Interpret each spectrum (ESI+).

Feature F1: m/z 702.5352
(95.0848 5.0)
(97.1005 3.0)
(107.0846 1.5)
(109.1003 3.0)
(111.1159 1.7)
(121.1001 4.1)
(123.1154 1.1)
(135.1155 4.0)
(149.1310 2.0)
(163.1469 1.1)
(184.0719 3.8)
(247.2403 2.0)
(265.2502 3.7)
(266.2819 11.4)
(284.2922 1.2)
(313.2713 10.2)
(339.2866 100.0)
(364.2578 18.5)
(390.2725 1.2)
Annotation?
Ion C39H77NO7P+, likely [M+H]+ of C39H76NO7P; structure open. Observed at 47.9 min.
Assigned peaks: 95.0848 = C7H11+; 121.1001 = C9H13+; 135.1155 = C10H15+; 266.2819 = C18H36N+; 313.2713 = C19H37O3+; 339.2866 = C21H39O3+; 364.2578 = C18H39NO4P+

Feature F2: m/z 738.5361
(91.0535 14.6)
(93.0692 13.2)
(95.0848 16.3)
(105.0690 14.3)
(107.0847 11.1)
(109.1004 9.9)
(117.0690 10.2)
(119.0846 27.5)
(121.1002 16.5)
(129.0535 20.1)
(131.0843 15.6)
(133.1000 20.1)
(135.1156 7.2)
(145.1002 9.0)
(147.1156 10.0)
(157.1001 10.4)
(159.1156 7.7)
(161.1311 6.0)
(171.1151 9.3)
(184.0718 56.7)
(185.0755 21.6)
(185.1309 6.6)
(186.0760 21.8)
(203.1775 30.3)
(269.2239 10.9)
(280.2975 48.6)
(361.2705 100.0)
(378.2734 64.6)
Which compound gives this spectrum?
Composition C42H77NO7P+; not identified further. Observed at 44.8 min.
Assigned peaks: 91.0535 = C7H7+; 93.0692 = C7H9+; 95.0848 = C7H11+; 105.0690 = C8H9+; 107.0847 = C8H11+; 109.1004 = C8H13+; 117.0690 = C9H9+; 119.0846 = C9H11+; 121.1002 = C9H13+; 129.0535 = C6H9O3+; 131.0843 = C10H11+; 133.1000 = C10H13+; 135.1156 = C10H15+; 145.1002 = C11H13+; 147.1156 = C11H15+; 157.1001 = C12H13+; 159.1156 = C12H15+; 161.1311 = C12H17+; 171.1151 = C13H15+; 184.0718 = C5H15NO4P+; 185.1309 = C14H17+; 203.1775 = C15H23+; 269.2239 = C20H29+; 280.2975 = C19H38N+; 361.2705 = C23H37O3+; 378.2734 = C19H41NO4P+

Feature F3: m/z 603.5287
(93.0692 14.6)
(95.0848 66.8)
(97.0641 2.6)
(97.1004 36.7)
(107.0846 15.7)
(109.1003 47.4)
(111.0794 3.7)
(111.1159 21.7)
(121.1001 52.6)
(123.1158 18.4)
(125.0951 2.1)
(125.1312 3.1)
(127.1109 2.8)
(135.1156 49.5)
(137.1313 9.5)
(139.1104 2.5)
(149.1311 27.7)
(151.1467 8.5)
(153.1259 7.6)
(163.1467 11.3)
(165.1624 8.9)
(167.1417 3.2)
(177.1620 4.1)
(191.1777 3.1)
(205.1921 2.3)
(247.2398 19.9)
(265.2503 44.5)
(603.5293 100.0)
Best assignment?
Ion C39H71O4+, likely [M+H-H2O]+ of C39H72O5; structure open. Class: Glycerolipids. Observed at 46.0 min.
Assigned peaks: 93.0692 = C7H9+; 95.0848 = C7H11+; 97.1004 = C7H13+; 107.0846 = C8H11+; 109.1003 = C8H13+; 111.0794 = C7H11O+; 111.1159 = C8H15+; 121.1001 = C9H13+; 123.1158 = C9H15+; 125.1312 = C9H17+; 127.1109 = C8H15O+; 135.1156 = C10H15+; 137.1313 = C10H17+; 149.1311 = C11H17+; 151.1467 = C11H19+; 153.1259 = C10H17O+; 163.1467 = C12H19+; 165.1624 = C12H21+; 167.1417 = C11H19O+; 177.1620 = C13H21+; 191.1777 = C14H23+; 247.2398 = C18H31+; 265.2503 = C18H33O+; 603.5293 = C39H71O4+ (precursor)

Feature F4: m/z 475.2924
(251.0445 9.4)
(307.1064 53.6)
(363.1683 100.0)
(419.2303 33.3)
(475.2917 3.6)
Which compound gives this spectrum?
Ion C28H44O4P+, likely [M+H]+ of C28H43O4P; structure open. Class: Organic phosphoric acids and derivatives. Observed at 44.7 min.
Ranked candidates for C28H43O4P [M+H]+: bis(2,4-ditert-butylphenyl) hydrogen phosphate, CC(C)(C)c1ccc(OP(=O)(O)Oc2ccc(C(C)(C)C)cc2C(C)(C)C)c(C(C)(C)C)c1: 0.36; something else: 0.64
Assigned peaks: 251.0445 = C12H12O4P+; 307.1064 = C16H20O4P+; 363.1683 = C20H28O4P+; 419.2303 = C24H36O4P+ loss of C4H8; 475.2917 = C28H44O4P+ (precursor)

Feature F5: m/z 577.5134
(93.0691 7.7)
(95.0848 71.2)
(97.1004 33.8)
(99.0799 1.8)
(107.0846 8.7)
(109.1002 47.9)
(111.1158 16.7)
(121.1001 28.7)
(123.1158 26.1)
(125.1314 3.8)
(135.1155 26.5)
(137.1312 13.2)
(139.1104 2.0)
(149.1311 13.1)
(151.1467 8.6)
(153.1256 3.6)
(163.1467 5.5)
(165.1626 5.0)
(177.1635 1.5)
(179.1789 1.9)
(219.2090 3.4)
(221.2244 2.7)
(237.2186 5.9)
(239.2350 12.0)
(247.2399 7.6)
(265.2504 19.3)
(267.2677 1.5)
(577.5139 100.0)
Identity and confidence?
Composition C37H69O4+; not identified further. Class: Glycerolipids. Observed at 45.6 min.
Assigned peaks: 93.0691 = C7H9+; 95.0848 = C7H11+; 97.1004 = C7H13+; 107.0846 = C8H11+; 109.1002 = C8H13+; 111.1158 = C8H15+; 121.1001 = C9H13+; 123.1158 = C9H15+; 125.1314 = C9H17+; 135.1155 = C10H15+; 137.1312 = C10H17+; 149.1311 = C11H17+; 151.1467 = C11H19+; 153.1256 = C10H17O+; 163.1467 = C12H19+; 165.1626 = C12H21+; 219.2090 = C16H27+; 237.2186 = C16H29O+; 239.2350 = C16H31O+; 247.2399 = C18H31+; 265.2504 = C18H33O+; 577.5139 = C37H69O4+ (precursor)

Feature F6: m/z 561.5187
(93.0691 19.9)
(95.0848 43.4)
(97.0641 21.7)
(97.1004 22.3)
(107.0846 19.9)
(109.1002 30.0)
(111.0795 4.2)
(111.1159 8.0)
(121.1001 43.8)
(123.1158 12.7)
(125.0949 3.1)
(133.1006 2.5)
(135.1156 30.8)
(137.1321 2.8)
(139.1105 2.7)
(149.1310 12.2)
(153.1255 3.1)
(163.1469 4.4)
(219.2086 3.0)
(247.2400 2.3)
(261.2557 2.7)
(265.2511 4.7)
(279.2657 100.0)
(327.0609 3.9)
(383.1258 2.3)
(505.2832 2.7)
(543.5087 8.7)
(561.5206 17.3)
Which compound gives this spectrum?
Best ion formula, uncertain: C37H69O3+. Observed at 48.5 min.
Assigned peaks: 93.0691 = C7H9+; 95.0848 = C7H11+; 97.0641 = C6H9O+; 97.1004 = C7H13+; 107.0846 = C8H11+; 109.1002 = C8H13+; 111.0795 = C7H11O+; 111.1159 = C8H15+; 121.1001 = C9H13+; 123.1158 = C9H15+; 135.1156 = C10H15+; 149.1310 = C11H17+; 163.1469 = C12H19+; 265.2511 = C18H33O+; 279.2657 = C19H35O+; 543.5087 = C37H67O2+ loss of H2O; 561.5206 = C37H69O3+ (precursor)

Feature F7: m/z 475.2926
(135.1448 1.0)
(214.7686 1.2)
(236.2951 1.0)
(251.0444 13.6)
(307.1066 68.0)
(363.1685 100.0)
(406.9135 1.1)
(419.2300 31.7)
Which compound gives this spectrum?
Ion C28H44O4P+, likely [M+H]+ of C28H43O4P; structure open. Class: Organic phosphoric acids and derivatives. Observed at 45.8 min.
Ranked candidates for C28H43O4P [M+H]+: bis(2,4-ditert-butylphenyl) hydrogen phosphate, CC(C)(C)c1ccc(OP(=O)(O)Oc2ccc(C(C)(C)C)cc2C(C)(C)C)c(C(C)(C)C)c1: 0.36; something else: 0.64
Assigned peaks: 251.0444 = C12H12O4P+; 307.1066 = C16H20O4P+; 363.1685 = C20H28O4P+; 419.2300 = C24H36O4P+ loss of C4H8

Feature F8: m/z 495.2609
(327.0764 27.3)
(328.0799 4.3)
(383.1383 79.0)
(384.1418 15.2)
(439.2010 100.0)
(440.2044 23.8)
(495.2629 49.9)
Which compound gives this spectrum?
Composition C30H40O4P+; not identified further. Class: Organic phosphoric acids and derivatives. Observed at 47.4 min.
Assigned peaks: 327.0764 = C18H16O4P+; 383.1383 = C22H24O4P+; 439.2010 = C26H32O4P+ loss of C4H8; 495.2629 = C30H40O4P+ (precursor)

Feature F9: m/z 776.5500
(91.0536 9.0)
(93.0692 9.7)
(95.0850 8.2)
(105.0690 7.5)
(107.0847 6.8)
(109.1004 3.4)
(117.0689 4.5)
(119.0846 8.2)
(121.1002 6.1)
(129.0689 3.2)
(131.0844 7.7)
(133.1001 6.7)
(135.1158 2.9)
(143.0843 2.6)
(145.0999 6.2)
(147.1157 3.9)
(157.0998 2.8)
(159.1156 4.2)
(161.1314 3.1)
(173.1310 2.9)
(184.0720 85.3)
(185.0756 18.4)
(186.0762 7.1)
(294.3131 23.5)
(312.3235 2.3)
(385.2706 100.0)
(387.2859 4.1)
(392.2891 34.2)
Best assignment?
Composition C45H79NO7P+; not identified further. Observed at 48.6 min.
Assigned peaks: 91.0536 = C7H7+; 93.0692 = C7H9+; 95.0850 = C7H11+; 105.0690 = C8H9+; 107.0847 = C8H11+; 117.0689 = C9H9+; 119.0846 = C9H11+; 121.1002 = C9H13+; 131.0844 = C10H11+; 133.1001 = C10H13+; 145.0999 = C11H13+; 159.1156 = C12H15+; 184.0720 = C5H15NO4P+; 294.3131 = C20H40N+; 385.2706 = C25H37O3+; 387.2859 = C25H39O3+; 392.2891 = C20H43NO4P+

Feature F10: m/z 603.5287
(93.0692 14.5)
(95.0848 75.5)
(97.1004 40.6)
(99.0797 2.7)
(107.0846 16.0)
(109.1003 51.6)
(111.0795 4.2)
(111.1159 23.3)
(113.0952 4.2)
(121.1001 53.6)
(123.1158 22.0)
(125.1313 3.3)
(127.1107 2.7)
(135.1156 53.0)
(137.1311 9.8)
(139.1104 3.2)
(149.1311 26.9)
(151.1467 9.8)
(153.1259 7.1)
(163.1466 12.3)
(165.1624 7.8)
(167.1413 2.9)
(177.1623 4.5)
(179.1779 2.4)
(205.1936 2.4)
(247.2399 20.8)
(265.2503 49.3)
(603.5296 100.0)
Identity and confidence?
Ion C39H71O4+, likely [M+H-H2O]+ of C39H72O5; structure open. Class: Glycerolipids. Observed at 45.0 min.
Assigned peaks: 93.0692 = C7H9+; 95.0848 = C7H11+; 97.1004 = C7H13+; 107.0846 = C8H11+; 109.1003 = C8H13+; 111.0795 = C7H11O+; 111.1159 = C8H15+; 113.0952 = C7H13O+; 121.1001 = C9H13+; 123.1158 = C9H15+; 125.1313 = C9H17+; 135.1156 = C10H15+; 137.1311 = C10H17+; 139.1104 = C9H15O+; 149.1311 = C11H17+; 151.1467 = C11H19+; 153.1259 = C10H17O+; 163.1466 = C12H19+; 165.1624 = C12H21+; 177.1623 = C13H21+; 247.2399 = C18H31+; 265.2503 = C18H33O+; 603.5296 = C39H71O4+ (precursor)

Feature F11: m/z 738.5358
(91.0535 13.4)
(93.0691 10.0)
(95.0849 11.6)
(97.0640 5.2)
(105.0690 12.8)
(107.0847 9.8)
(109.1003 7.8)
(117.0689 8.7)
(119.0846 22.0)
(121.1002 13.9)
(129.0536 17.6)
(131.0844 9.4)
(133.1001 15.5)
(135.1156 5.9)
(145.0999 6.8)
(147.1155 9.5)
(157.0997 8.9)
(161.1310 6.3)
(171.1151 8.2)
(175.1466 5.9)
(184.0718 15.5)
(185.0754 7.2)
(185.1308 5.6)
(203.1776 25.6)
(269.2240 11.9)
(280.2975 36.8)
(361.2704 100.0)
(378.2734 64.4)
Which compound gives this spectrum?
Composition C42H77NO7P+; not identified further. Class: Glycerophospholipids. Observed at 45.9 min.
Assigned peaks: 91.0535 = C7H7+; 93.0691 = C7H9+; 95.0849 = C7H11+; 97.0640 = C6H9O+; 105.0690 = C8H9+; 107.0847 = C8H11+; 109.1003 = C8H13+; 117.0689 = C9H9+; 119.0846 = C9H11+; 121.1002 = C9H13+; 129.0536 = C6H9O3+; 131.0844 = C10H11+; 133.1001 = C10H13+; 135.1156 = C10H15+; 145.0999 = C11H13+; 147.1155 = C11H15+; 157.0997 = C12H13+; 161.1310 = C12H17+; 171.1151 = C13H15+; 175.1466 = C13H19+; 184.0718 = C5H15NO4P+; 185.1308 = C14H17+; 203.1776 = C15H23+; 269.2240 = C20H29+; 280.2975 = C19H38N+; 361.2704 = C23H37O3+; 378.2734 = C19H41NO4P+

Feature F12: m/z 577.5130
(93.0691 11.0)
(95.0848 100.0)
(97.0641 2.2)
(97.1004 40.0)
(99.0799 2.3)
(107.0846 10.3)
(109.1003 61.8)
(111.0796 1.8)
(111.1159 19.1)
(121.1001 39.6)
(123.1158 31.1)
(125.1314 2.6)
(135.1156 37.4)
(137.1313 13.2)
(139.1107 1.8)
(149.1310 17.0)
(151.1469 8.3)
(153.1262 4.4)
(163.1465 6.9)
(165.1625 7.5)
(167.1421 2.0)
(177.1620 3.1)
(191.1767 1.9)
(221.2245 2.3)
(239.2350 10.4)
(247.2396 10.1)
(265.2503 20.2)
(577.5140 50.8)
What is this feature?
Ion C37H69O4+, likely [M+H-H2O]+ of C37H70O5; structure open. Class: Glycerolipids. Observed at 44.6 min.
Assigned peaks: 93.0691 = C7H9+; 95.0848 = C7H11+; 97.1004 = C7H13+; 107.0846 = C8H11+; 109.1003 = C8H13+; 111.1159 = C8H15+; 121.1001 = C9H13+; 123.1158 = C9H15+; 135.1156 = C10H15+; 137.1313 = C10H17+; 149.1310 = C11H17+; 151.1469 = C11H19+; 153.1262 = C10H17O+; 163.1465 = C12H19+; 165.1625 = C12H21+; 239.2350 = C16H31O+; 247.2396 = C18H31+; 265.2503 = C18H33O+; 577.5140 = C37H69O4+ (precursor)

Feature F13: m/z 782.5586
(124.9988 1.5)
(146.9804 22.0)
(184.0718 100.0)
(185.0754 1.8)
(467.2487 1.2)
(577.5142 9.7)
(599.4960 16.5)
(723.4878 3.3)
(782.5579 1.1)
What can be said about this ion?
Composition C42H82NNaO8P+; not identified further. Class: Glycerophospholipids. Observed at 44.5 min.
Assigned peaks: 146.9804 = C2H5NaO4P+; 599.4960 = C37H68NaO4+; 782.5579 = C42H82NNaO8P+ (precursor)

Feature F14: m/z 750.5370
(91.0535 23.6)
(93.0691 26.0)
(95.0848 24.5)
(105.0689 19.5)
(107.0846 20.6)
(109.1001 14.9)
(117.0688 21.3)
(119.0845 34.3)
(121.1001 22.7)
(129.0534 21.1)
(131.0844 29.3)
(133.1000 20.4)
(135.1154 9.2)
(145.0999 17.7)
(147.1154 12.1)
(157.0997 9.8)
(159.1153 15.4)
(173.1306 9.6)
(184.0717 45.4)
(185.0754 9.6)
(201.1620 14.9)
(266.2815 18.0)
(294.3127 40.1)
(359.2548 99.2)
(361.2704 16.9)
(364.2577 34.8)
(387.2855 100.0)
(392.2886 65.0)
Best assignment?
Composition C43H77NO7P+; not identified further. Observed at 45.5 min.
Assigned peaks: 91.0535 = C7H7+; 93.0691 = C7H9+; 95.0848 = C7H11+; 105.0689 = C8H9+; 107.0846 = C8H11+; 109.1001 = C8H13+; 117.0688 = C9H9+; 119.0845 = C9H11+; 121.1001 = C9H13+; 129.0534 = C6H9O3+; 131.0844 = C10H11+; 133.1000 = C10H13+; 135.1154 = C10H15+; 145.0999 = C11H13+; 147.1154 = C11H15+; 157.0997 = C12H13+; 159.1153 = C12H15+; 173.1306 = C13H17+; 184.0717 = C5H15NO4P+; 201.1620 = C15H21+; 266.2815 = C18H36N+; 294.3127 = C20H40N+; 359.2548 = C23H35O3+; 361.2704 = C23H37O3+; 364.2577 = C18H39NO4P+; 387.2855 = C25H39O3+; 392.2886 = C20H43NO4P+

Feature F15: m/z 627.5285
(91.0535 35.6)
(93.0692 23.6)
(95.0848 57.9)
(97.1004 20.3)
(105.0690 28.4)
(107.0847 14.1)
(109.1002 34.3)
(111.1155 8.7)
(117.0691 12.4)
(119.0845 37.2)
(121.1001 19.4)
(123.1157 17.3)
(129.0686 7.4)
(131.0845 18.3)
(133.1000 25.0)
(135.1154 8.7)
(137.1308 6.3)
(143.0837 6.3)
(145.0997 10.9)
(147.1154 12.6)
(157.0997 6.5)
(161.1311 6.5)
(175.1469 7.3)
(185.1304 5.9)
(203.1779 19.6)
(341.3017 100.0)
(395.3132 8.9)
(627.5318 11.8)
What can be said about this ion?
Ion C41H71O4+, likely [M+H-H2O]+ of C41H72O5; structure open. Observed at 45.1 min.
Assigned peaks: 91.0535 = C7H7+; 93.0692 = C7H9+; 95.0848 = C7H11+; 97.1004 = C7H13+; 105.0690 = C8H9+; 107.0847 = C8H11+; 109.1002 = C8H13+; 111.1155 = C8H15+; 117.0691 = C9H9+; 119.0845 = C9H11+; 121.1001 = C9H13+; 123.1157 = C9H15+; 129.0686 = C10H9+; 131.0845 = C10H11+; 133.1000 = C10H13+; 135.1154 = C10H15+; 137.1308 = C10H17+; 143.0837 = C11H11+; 145.0997 = C11H13+; 147.1154 = C11H15+; 157.0997 = C12H13+; 161.1311 = C12H17+; 175.1469 = C13H19+; 185.1304 = C14H17+; 203.1779 = C15H23+; 341.3017 = C21H41O3+; 395.3132 = C24H43O4+; 627.5318 = C41H71O4+ (precursor)

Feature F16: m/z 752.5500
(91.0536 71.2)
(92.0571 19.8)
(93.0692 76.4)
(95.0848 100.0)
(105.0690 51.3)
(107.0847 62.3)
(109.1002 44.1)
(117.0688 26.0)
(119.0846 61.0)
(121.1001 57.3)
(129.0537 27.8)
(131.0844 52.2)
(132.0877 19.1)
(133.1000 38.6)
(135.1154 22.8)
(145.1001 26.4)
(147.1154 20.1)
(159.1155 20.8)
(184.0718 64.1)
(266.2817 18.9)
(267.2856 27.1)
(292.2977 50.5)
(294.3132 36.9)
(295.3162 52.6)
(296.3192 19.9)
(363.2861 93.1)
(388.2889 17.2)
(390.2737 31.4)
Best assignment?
Precursor ion composition C43H79NO7P+; no structure assigned. Observed at 45.3 min.
Assigned peaks: 91.0536 = C7H7+; 93.0692 = C7H9+; 95.0848 = C7H11+; 105.0690 = C8H9+; 107.0847 = C8H11+; 109.1002 = C8H13+; 117.0688 = C9H9+; 119.0846 = C9H11+; 121.1001 = C9H13+; 129.0537 = C6H9O3+; 131.0844 = C10H11+; 133.1000 = C10H13+; 135.1154 = C10H15+; 145.1001 = C11H13+; 147.1154 = C11H15+; 159.1155 = C12H15+; 184.0718 = C5H15NO4P+; 266.2817 = C18H36N+; 292.2977 = C20H38N+; 294.3132 = C20H40N+; 363.2861 = C23H39O3+; 390.2737 = C20H41NO4P+

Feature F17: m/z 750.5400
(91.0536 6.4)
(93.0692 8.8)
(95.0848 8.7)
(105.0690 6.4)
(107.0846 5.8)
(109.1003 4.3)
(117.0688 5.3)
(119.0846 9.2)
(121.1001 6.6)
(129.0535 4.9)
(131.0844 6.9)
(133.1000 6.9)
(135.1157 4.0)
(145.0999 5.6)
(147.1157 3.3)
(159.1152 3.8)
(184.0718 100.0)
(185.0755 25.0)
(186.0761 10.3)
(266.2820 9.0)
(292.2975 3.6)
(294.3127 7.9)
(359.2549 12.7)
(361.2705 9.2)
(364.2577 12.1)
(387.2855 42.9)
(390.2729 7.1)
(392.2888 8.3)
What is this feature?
Composition C43H77NO7P+; not identified further. Class: Glycerophospholipids. Observed at 46.6 min.
Assigned peaks: 91.0536 = C7H7+; 93.0692 = C7H9+; 95.0848 = C7H11+; 105.0690 = C8H9+; 107.0846 = C8H11+; 109.1003 = C8H13+; 117.0688 = C9H9+; 119.0846 = C9H11+; 121.1001 = C9H13+; 129.0535 = C6H9O3+; 131.0844 = C10H11+; 133.1000 = C10H13+; 135.1157 = C10H15+; 145.0999 = C11H13+; 184.0718 = C5H15NO4P+; 266.2820 = C18H36N+; 294.3127 = C20H40N+; 359.2549 = C23H35O3+; 361.2705 = C23H37O3+; 364.2577 = C18H39NO4P+; 387.2855 = C25H39O3+; 390.2729 = C20H41NO4P+; 392.2888 = C20H43NO4P+

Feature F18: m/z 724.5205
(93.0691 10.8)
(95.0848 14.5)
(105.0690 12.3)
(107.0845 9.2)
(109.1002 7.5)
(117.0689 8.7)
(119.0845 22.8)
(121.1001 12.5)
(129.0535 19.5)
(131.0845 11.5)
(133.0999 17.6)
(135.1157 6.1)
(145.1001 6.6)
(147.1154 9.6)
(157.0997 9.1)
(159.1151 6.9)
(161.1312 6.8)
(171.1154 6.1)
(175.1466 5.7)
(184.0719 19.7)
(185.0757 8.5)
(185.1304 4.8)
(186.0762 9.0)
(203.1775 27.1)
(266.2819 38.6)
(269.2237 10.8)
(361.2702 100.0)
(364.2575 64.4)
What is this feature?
Composition C41H75NO7P+; not identified further. Class: Glycerophospholipids. Observed at 47.5 min.
Assigned peaks: 93.0691 = C7H9+; 95.0848 = C7H11+; 105.0690 = C8H9+; 107.0845 = C8H11+; 109.1002 = C8H13+; 117.0689 = C9H9+; 119.0845 = C9H11+; 121.1001 = C9H13+; 129.0535 = C6H9O3+; 131.0845 = C10H11+; 133.0999 = C10H13+; 135.1157 = C10H15+; 145.1001 = C11H13+; 147.1154 = C11H15+; 157.0997 = C12H13+; 159.1151 = C12H15+; 161.1312 = C12H17+; 171.1154 = C13H15+; 175.1466 = C13H19+; 184.0719 = C5H15NO4P+; 185.1304 = C14H17+; 203.1775 = C15H23+; 266.2819 = C18H36N+; 269.2237 = C20H29+; 361.2702 = C23H37O3+; 364.2575 = C18H39NO4P+

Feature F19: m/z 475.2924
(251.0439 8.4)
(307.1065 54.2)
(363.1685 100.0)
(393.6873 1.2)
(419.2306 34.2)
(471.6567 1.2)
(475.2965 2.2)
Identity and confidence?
Ion C28H44O4P+, likely [M+H]+ of C28H43O4P; structure open. Class: Organic phosphoric acids and derivatives. Observed at 47.0 min.
Ranked candidates for C28H43O4P [M+H]+: bis(2,4-ditert-butylphenyl) hydrogen phosphate, CC(C)(C)c1ccc(OP(=O)(O)Oc2ccc(C(C)(C)C)cc2C(C)(C)C)c(C(C)(C)C)c1: 0.36; something else: 0.64
Assigned peaks: 251.0439 = C12H12O4P+; 307.1065 = C16H20O4P+; 363.1685 = C20H28O4P+; 419.2306 = C24H36O4P+ loss of C4H8; 475.2965 = C28H44O4P+ (precursor)

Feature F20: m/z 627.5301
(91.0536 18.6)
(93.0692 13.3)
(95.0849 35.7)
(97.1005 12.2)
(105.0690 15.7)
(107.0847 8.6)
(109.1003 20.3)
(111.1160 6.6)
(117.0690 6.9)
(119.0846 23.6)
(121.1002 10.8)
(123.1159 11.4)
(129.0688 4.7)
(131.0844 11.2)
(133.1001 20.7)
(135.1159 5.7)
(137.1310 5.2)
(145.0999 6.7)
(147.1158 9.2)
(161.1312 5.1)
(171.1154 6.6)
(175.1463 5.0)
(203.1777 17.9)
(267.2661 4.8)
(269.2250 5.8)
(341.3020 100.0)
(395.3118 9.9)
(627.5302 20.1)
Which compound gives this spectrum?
Ion C41H71O4+, likely [M+H-H2O]+ of C41H72O5; structure open. Class: Glycerolipids. Observed at 48.1 min.
Assigned peaks: 91.0536 = C7H7+; 93.0692 = C7H9+; 95.0849 = C7H11+; 97.1005 = C7H13+; 105.0690 = C8H9+; 107.0847 = C8H11+; 109.1003 = C8H13+; 111.1160 = C8H15+; 117.0690 = C9H9+; 119.0846 = C9H11+; 121.1002 = C9H13+; 123.1159 = C9H15+; 129.0688 = C10H9+; 131.0844 = C10H11+; 133.1001 = C10H13+; 135.1159 = C10H15+; 137.1310 = C10H17+; 145.0999 = C11H13+; 147.1158 = C11H15+; 161.1312 = C12H17+; 171.1154 = C13H15+; 175.1463 = C13H19+; 203.1777 = C15H23+; 267.2661 = C18H35O+; 269.2250 = C20H29+; 341.3020 = C21H41O3+; 395.3118 = C24H43O4+; 627.5302 = C41H71O4+ (precursor)

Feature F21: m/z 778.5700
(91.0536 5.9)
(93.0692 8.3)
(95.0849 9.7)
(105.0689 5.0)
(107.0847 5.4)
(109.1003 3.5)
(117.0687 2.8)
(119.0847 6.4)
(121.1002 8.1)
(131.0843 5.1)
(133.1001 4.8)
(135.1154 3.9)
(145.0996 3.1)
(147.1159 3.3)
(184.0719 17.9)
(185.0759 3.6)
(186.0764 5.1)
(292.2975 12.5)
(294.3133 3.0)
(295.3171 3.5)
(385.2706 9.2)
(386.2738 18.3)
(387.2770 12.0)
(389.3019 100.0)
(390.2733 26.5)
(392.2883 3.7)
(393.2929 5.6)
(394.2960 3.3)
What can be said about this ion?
Composition C45H81NO7P+; not identified further. Class: Glycerophospholipids. Observed at 47.5 min.
Assigned peaks: 91.0536 = C7H7+; 93.0692 = C7H9+; 95.0849 = C7H11+; 105.0689 = C8H9+; 107.0847 = C8H11+; 119.0847 = C9H11+; 121.1002 = C9H13+; 131.0843 = C10H11+; 133.1001 = C10H13+; 184.0719 = C5H15NO4P+; 292.2975 = C20H38N+; 385.2706 = C25H37O3+; 389.3019 = C25H41O3+; 390.2733 = C20H41NO4P+

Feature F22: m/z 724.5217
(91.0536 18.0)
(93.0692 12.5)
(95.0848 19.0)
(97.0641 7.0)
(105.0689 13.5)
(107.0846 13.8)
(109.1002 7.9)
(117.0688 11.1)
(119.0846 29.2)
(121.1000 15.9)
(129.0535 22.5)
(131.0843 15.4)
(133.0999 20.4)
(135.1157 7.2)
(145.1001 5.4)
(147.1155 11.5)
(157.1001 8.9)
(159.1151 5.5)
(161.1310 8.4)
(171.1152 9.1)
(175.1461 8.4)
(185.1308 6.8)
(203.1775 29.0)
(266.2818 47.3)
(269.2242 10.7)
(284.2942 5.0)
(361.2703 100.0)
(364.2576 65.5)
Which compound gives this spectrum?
Composition C41H75NO7P+; not identified further. Observed at 46.4 min.
Assigned peaks: 91.0536 = C7H7+; 93.0692 = C7H9+; 95.0848 = C7H11+; 97.0641 = C6H9O+; 105.0689 = C8H9+; 107.0846 = C8H11+; 109.1002 = C8H13+; 117.0688 = C9H9+; 119.0846 = C9H11+; 121.1000 = C9H13+; 129.0535 = C6H9O3+; 131.0843 = C10H11+; 133.0999 = C10H13+; 135.1157 = C10H15+; 145.1001 = C11H13+; 147.1155 = C11H15+; 157.1001 = C12H13+; 159.1151 = C12H15+; 161.1310 = C12H17+; 171.1152 = C13H15+; 175.1461 = C13H19+; 185.1308 = C14H17+; 203.1775 = C15H23+; 266.2818 = C18H36N+; 269.2242 = C20H29+; 361.2703 = C23H37O3+; 364.2576 = C18H39NO4P+

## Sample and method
Source: Homo sapiens
Instrument: LTQ Orbitrap Velos
Preparation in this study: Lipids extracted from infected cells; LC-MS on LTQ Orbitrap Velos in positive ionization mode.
Sample metadata: treatment: icSARS-CoV infection; method: lipidomics, positive ionization, LTQ Orbitrap Velos; strain: 2B4; material: cells; time: 36 h post-infection; dose: MOI 5
Title: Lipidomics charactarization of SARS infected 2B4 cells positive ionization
